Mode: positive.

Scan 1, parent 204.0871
56.9653 201
60.0449 210 C2H6NO+
70.0654 166 C4H8N+
84.0446 533 C4H6NO+
84.9598 573
88.0758 247 C4H10NO+
117.0549 249 C5H9O3+
126.0549 999 C6H8NO2+
126.0914 287 C7H12NO+
144.1382 175
157.0971 178
158.1178 184
185.1365 222
186.0766 160 C8H12NO4+
Identity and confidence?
The ion is C8H14NO5+. Observed at 1.9 min.

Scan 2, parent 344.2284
81.0701 33
86.0966 39
87.0442 212 C4H7O2+
89.0598 999 C4H9O2+
103.0391 43 C4H7O3+
123.1169 83 C9H15+
133.0860 659
144.1020 332
177.1122 142 C8H17O4+
232.9282 143
244.0966 44
250.9391 61
283.1742 34
327.2014 216 C14H31O8+
Best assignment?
The ion is C14H34NO8+. Class: Organooxygen compounds. Observed at 1.9 min.

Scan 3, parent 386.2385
87.0441 265 C4H7O2+
89.0597 629 C4H9O2+
103.0390 999 C4H7O3+
131.0703 121 C6H11O3+
133.0859 603
147.0652 164 C6H11O4+
175.0964 79 C8H15O4+
177.1122 143 C8H17O4+
191.0914 71 C8H15O5+
207.1229 95 C9H19O5+
232.9281 82
235.1178 108
341.1810 482 C14H29O9+
386.2353 92 precursor
Identity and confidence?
C16H36NO9+; most likely C16H32O9 as [M+NH4]+. No structure assigned. Observed at 2.0 min.
Candidates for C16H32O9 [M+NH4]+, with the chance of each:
0.14 CCOC(=O)COCCOCCOCCOCCOCCOCCO
0.86 none of these

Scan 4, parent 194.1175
56.9653 54
58.0656 155 C3H8N+
59.0496 117 C3H7O+
70.0655 48 C4H8N+
89.0598 446
98.0600 175 C5H8NO+
133.0860 89
135.0441 509 C8H7O2+
148.1122 41 C10H14N+
149.0124 50
150.1277 50 C10H16N+
152.0706 49 C8H10NO2+
191.9415 41
194.1176 999 precursor
Annotation?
The ion is C11H16NO2+. Observed at 2.0 min.
Candidates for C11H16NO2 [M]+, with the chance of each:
0.06 C[N+](C)(C)CC(=O)c1ccc(O)cc1 (in silico)
0.04 (4-carboxyphenyl)methyl-trimethylazanium, C[N+](C)(C)Cc1ccc(C(=O)O)cc1
0.90 none of these

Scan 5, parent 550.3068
87.0442 41 C4H7O2+
89.0598 999 C4H9O2+
133.0860 654
177.1123 188 C8H17O4+
221.1387 26
283.1748 28
327.2023 20
371.2279 316 C16H35O9+
372.2317 33
What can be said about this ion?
C22H48NO14+; most likely C22H44O14 as [M+NH4]+. No structure assigned. Observed at 2.2 min.
Candidates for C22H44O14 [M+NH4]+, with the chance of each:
0.20 OCCOCCOCCOCCOCCOCCOCCOCCOC1OC(CO)C(O)C(O)C1O (in silico)
0.80 none of these

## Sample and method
Source: Homo sapiens
Mass spectrometer: Q Exactive
Study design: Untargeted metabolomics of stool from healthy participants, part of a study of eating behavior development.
Sample: material: stool; method: C18 RP-UHPLC, Q Exactive, positive mode; extract: ethanol-water (9:1); clinical group: healthy
Project: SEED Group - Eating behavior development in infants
Tags: Metabolomics
